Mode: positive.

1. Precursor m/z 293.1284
Major (>10%) at m/z 275.1176 [C18H15N2O+ loss of H2O],181.0759 [C12H9N2+],293.1245,182.0834 [C12H10N2+•],247.1215,231.0283,233.0441,245.0439,229.0493,223.8379.
Result: Composition C18H17N2O2+; not identified further. Retention time: 145 s.

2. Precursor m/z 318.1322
Major (>10%) at m/z 121.0649 [C8H9O+],300.1203 [C15H19NNaO4+ loss of H2O],318.1320 [C15H21NNaO5+ (precursor)],230.1171 [C14H16NO2+ loss of CH5NaO3],74.0968 [C4H12N+],200.1064 [C13H14NO+],188.1062,82.0655 [C5H8N+],290.1848,181.1331.
Result: Composition C15H21NNaO5+; not identified further. Another ion of the same compound would help confirm this. Retention time: 149 s.

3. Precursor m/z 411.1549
Major (>10%) at m/z 213.0659 [C12H9N2O2+],185.0712 [C11H9N2O+].
Minor (<10%) at m/z 137.0599 [C8H9O2+],213.0428.
Result: Formula only (level 4): C22H22N2O6, [M+H]+. Retention time: 164 s.

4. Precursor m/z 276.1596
Major (>10%) at m/z 162.0914 [C10H12NO+],276.1595 [C16H22NO3+ (precursor)],120.0809 [C8H10N+],258.1457,216.1369,258.1144.
Minor (<10%) at m/z 240.1378 [C16H18NO+ loss of 2 H2O],164.0709 [C9H10NO2+],198.1264,145.1012 [C11H13+].
Result: Composition C16H22NO3+; not identified further. Retention time: 165 s.

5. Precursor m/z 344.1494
Major (>10%) at m/z 177.0547 [C10H9O3+],145.0282 [C9H5O2+],344.1462 [C19H22NO5+ (precursor)].
Minor (<10%) at m/z 151.0751 [C9H11O2+],213.1269 [C15H17O+],149.0595 [C9H9O2+],322.0310,105.0698 [C8H9+],118.8915.
Result: Composition C19H22NO5+; not identified further. Class: Cinnamic acids and derivatives. Retention time: 208 s.

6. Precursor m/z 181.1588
Major (>10%) at m/z 81.0704 [C6H9+],163.1481 [C12H19+ loss of H2O],107.0858 [C8H11+ loss of C4H10O],181.1587 [C12H21O+ (precursor)],85.0653 [C5H9O+ loss of C7H12],95.0859 [C7H11+ loss of C5H10O],93.0703 [C7H9+ loss of C5H12O],121.1014 [C9H13+ loss of C3H8O],71.0497 [C4H7O+],135.0805.
Result: Composition C12H21O+; not identified further. Retention time: 218 s.

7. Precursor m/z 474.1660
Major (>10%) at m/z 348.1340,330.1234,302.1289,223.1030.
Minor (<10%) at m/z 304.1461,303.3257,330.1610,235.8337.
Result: No confident match or formula. Retention time: 227 s.

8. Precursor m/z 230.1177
Major (>10%) at m/z 105.0702 [C8H9+],184.1122 [C13H14N+ loss of CH2O2],212.1071 [C14H14NO+ loss of H2O],172.1122.
Minor (<10%) at m/z 117.0701,230.1178 [C14H16NO2+ (precursor)],202.1226,80.0499.
Result: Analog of Enfenamic acid (O=C(O)c1ccccc1NCCc1ccccc1); mass difference -12.0000, -C. Likely C14H15NO2, observed as [M+H]+. The formula is firmer than the structure. Retention time: 235 s.

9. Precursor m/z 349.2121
Major (>10%) at m/z 182.1176 [C10H16NO2+],136.1122 [C9H14N+],95.0495 [C6H7O+],164.1070 [C10H14NO+],140.0706 [C7H10NO2+],119.0856 [C9H11+].
Minor (<10%) at m/z 258.1490 [C16H20NO2+ loss of C3H9NO2],108.0806 [C7H10N+],162.0918 [C10H12NO+],121.1009 [C9H13+].
Result: Formula C19H28N2O4 ([M+H]+), rings plus double bonds: 7. No structure assigned. Retention time: 259 s.

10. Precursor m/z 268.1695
Major (>10%) at m/z 209.1324 [C16H17+ loss of C2H5NO],268.1691 [C18H22NO+ (precursor)],223.1481 [C17H19+ loss of CH3NO],251.1429 [C18H19O+ loss of NH3],181.1008 [C14H13+ loss of C4H9NO],194.1096 [C15H14+•],131.0855 [C10H11+],167.0855 [C13H11+],179.0853 [C14H11+ loss of C4H11NO],155.0853 [C12H11+].
Result: Composition C18H22NO+; not identified further. Retention time: 263 s.

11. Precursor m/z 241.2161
Major (>10%) at m/z 69.0705 [C5H9+],83.0861 [C6H11+],57.0706 [C4H9+],97.1016 [C7H13+],95.0859 [C7H11+],71.0861 [C5H11+],81.0704 [C6H9+],135.1169,55.0549 [C4H7+],149.1326.
Result: Composition C15H29O2+; not identified further. Retention time: 263 s.

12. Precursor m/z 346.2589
Major (>10%) at m/z 106.0503 [C3H8NO3+],215.1431 [C15H19O+],60.0450 [C2H6NO+],157.1011 [C12H13+],88.0398 [C3H6NO2+],173.1323 [C13H17+],197.1327.
Minor (<10%) at m/z 69.0704 [C5H9+],70.0658 [C4H8N+],119.0858 [C9H11+].
Result: Ion C18H36NO5+, likely [M+H]+ of C18H35NO5; structure open. Retention time: 266 s.
Possible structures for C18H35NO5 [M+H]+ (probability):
- CCCCCCCCCCCCC(O)CC(=O)NC(CO)C(=O)O (in silico), p=0.09
- O=C(CCCCCCCCCCCCCCO)NC(CO)C(=O)O (in silico), p=0.05
- other, p=0.86

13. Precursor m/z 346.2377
Major (>10%) at m/z 215.1431 [C15H19O+],157.1013 [C12H13+],173.1327 [C13H17+],70.0658 [C4H8N+],197.1325 [C15H17+],131.0854 [C10H11+],133.1015 [C10H13+],129.0697 [C10H9+],145.1010 [C11H13+],223.2052 [C15H27O+].
Result: Composition C21H32NO3+; not identified further. Retention time: 267 s.

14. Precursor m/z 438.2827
Major (>10%) at m/z 438.2825 [C22H41NNaO6+ (precursor)],376.2827 [C21H39NNaO3+ loss of CH2O3],420.2717 [C22H39NNaO5+ loss of H2O].
Minor (<10%) at m/z 319.2244 [C18H32NaO3+],337.2339,142.0474 [C4H9NNaO3+],182.1172 [C10H16NO2+],50.9579,81.0705 [C6H9+],176.7812.
Result: Ion C22H41NNaO6+, likely [M+Na]+ of C22H41NO6; structure open. Retention time: 274 s.
Possible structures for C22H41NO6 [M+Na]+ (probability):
- CC(O)C(NC(=O)CCCCCCCC1OC1CCCCCCCCO)C(=O)O (in silico), p=0.07
- CC(O)C(NC(=O)CCCCCCCCCCCCCCCCC(=O)O)C(=O)O (in silico), p=0.06
- other, p=0.87

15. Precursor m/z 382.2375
Major (>10%) at m/z 251.1431 [C18H19O+],382.2430,70.0658 [C4H8N+],182.1177 [C10H16NO2+],223.1482 [C17H19+],121.0649 [C8H9O+],143.0854 [C11H11+],268.1692 [C18H22NO+],131.0858 [C10H11+],181.1012 [C14H13+].
Result: Composition C24H32NO3+; not identified further. Retention time: 277 s.

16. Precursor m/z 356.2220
Major (>10%) at m/z 225.1272 [C16H17O+],225.1630,356.2202 [C22H30NO3+ (precursor)],169.1019 [C13H13+],105.0699 [C8H9+],70.0657 [C4H8N+],95.0495 [C6H7O+],155.0860 [C12H11+],197.1324 [C15H17+],143.0855 [C11H11+].
Result: Composition C22H30NO3+; not identified further. Retention time: 280 s.

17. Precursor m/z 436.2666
Major (>10%) at m/z 436.2665 [C22H39NNaO6+ (precursor)],374.2665 [C21H37NNaO3+ loss of CH2O3],335.2195 [C18H32NaO4+],317.2088 [C18H30NaO3+],418.2555,182.1176 [C10H16NO2+],142.0480 [C4H9NNaO3+].
Minor (<10%) at m/z 105.0699 [C8H9+],234.9181,234.1314.
Result: Ion C22H39NNaO6+, likely [M+Na]+ of C22H39NO6; structure open. Retention time: 289 s.

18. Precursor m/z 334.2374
Major (>10%) at m/z 145.1012 [C11H13+],185.1323 [C14H17+],161.1323 [C12H17+],203.1431 [C14H19O+],70.0657 [C4H8N+],105.0702 [C8H9+],84.0813 [C5H10N+],109.0651 [C7H9O+],143.0856 [C11H11+],220.1698 [C14H22NO+].
Result: Composition C20H32NO3+; not identified further. Retention time: 291 s.

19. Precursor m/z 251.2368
Major (>10%) at m/z 69.0705 [C5H9+],83.0861 [C6H11+],81.0704 [C6H9+],95.0859 [C7H11+],97.1015 [C7H13+],251.2369 [C17H31O+ (precursor)],233.2262 [C17H29+ loss of H2O],55.0549 [C4H7+],121.1012 [C9H13+],67.0549 [C5H7+].
Result: Composition C17H31O+; not identified further. Retention time: 292 s.

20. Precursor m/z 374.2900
Major (>10%) at m/z 120.0657 [C4H10NO3+],102.0553 [C4H8NO2+],74.0606 [C3H8NO+],56.0502 [C3H6N+].
Result: Ion C20H40NO5+, likely [M+H]+ of C20H39NO5; structure open. Class: Carboxylic acids and derivatives. Retention time: 295 s.
Possible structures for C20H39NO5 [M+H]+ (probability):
- CC(O)C(NC(=O)CCCCCCCCCCCCCCCO)C(=O)O (in silico), p=0.05
- CCCCCCC(O)CCCCCCCCC(=O)NC(C(=O)O)C(C)O (in silico), p=0.05
- CCCCCCCCCCCCCCC(O)C(=O)NC(C(=O)O)C(C)O (in silico), p=0.03
- other, p=0.87

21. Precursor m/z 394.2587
Major (>10%) at m/z 120.0658 [C4H10NO3+],74.0606 [C3H8NO+],102.0555 [C4H8NO2+],56.0502 [C3H6N+],58.0658 [C3H8N+],151.1114 [C10H15O+],177.1271 [C12H17O+],72.0813 [C4H10N+],83.0496 [C5H7O+].
Minor (<10%) at m/z 275.2001 [C18H27O2+].
Result: Ion C22H36NO5+, likely [M+H]+ of C22H35NO5; structure open. Retention time: 298 s.

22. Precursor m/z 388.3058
Major (>10%) at m/z 120.0657 [C4H10NO3+],74.0606 [C3H8NO+],102.0554 [C4H8NO2+],56.0501 [C3H6N+].
Result: Composition C21H42NO5+; not identified further. Retention time: 308 s.

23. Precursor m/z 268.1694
Major (>10%) at m/z 268.1696 [C18H22NO+ (precursor)],209.1324 [C16H17+ loss of C2H5NO],251.1432 [C18H19O+ loss of NH3],223.1480 [C17H19+ loss of CH3NO],143.0854 [C11H11+],131.0858 [C10H11+],181.1013 [C14H13+ loss of C4H9NO],155.0856 [C12H11+],119.0862 [C9H11+],194.1087 [C15H14+•].
Result: Composition C18H22NO+; not identified further. Retention time: 310 s.

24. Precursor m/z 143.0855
Major (>10%) at m/z 128.0622 [C10H8+•],143.0856 [C11H11+ (precursor)].
Minor (<10%) at m/z 100.1121,115.0549 [C9H7+ loss of C2H4].
Result: Composition C11H11+; not identified further. Retention time: 312 s.

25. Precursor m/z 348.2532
Major (>10%) at m/z 161.1326 [C12H17+],145.1012 [C11H13+],217.1588 [C15H21O+],199.1481 [C15H19+],70.0658 [C4H8N+],84.0813 [C5H10N+],105.0703 [C8H9+],57.0342 [C3H5O+],119.0857 [C9H11+],157.1011 [C12H13+].
Result: Composition C21H34NO3+; not identified further. Retention time: 316 s.

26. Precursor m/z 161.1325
Major (>10%) at m/z 161.1324 [C12H17+ (precursor)],119.0858 [C9H11+ loss of C3H6],105.0701 [C8H9+ loss of C4H8],133.1012 [C10H13+ loss of C2H4],133.0650,91.0545 [C7H7+ loss of C5H10],55.0550 [C4H7+],81.0702 [C6H9+ loss of C6H8],67.0548 [C5H7+ loss of C7H10],93.0703 [C7H9+ loss of C5H8].
Result: Composition C12H17+; not identified further. Retention time: 331 s.

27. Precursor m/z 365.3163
Major (>10%) at m/z 74.0971 [C4H12N+],161.1327 [C12H17+].
Minor (<10%) at m/z 57.0704 [C4H9+],229.8333,338.3624,286.7821,319.8584,168.9140.
Result: Composition C22H41N2O2+; not identified further. Retention time: 332 s.

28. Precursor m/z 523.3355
Major (>10%) at m/z 410.2511 [C20H37NNaO6+],523.3357 [C26H48N2NaO7+ (precursor)],220.9221,392.2410 [C20H35NNaO5+].
Minor (<10%) at m/z 170.0419 [C5H9NNaO4+],124.0370 [C4H7NNaO2+],212.0523.
Result: Ion C26H48N2NaO7+, likely [M+Na]+ of C26H48N2O7; structure open. Class: Carboxylic acids and derivatives. Retention time: 342 s.

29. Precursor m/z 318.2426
Major (>10%) at m/z 187.1480 [C14H19+],145.1012 [C11H13+],220.7527,131.0858 [C10H11+].
Minor (<10%) at m/z 204.1750 [C14H22N+],107.0854 [C8H11+],69.0704 [C5H9+],119.0860 [C9H11+],159.1161,70.0654 [C4H8N+].
Result: Composition C20H32NO2+; not identified further. Retention time: 345 s.

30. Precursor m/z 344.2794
Major (>10%) at m/z 120.0658 [C4H10NO3+],74.0606 [C3H8NO+],102.0553 [C4H8NO2+],56.0501 [C3H6N+].
Minor (<10%) at m/z 95.0860 [C7H11+],57.0707 [C4H9+],81.0702 [C6H9+],85.1014 [C6H13+],71.0859 [C5H11+],119.0500 [C8H7O+].
Result: Composition C19H38NO4+; not identified further. Class: Carboxylic acids and derivatives. Retention time: 350 s.

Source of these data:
The study covers: Botrytis cinerea, Bacillus subtilis
MS platform: Q Exactive HF
Sample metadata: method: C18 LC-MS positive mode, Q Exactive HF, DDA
Title: Botrytis-Bacillus - Interaction
MassIVE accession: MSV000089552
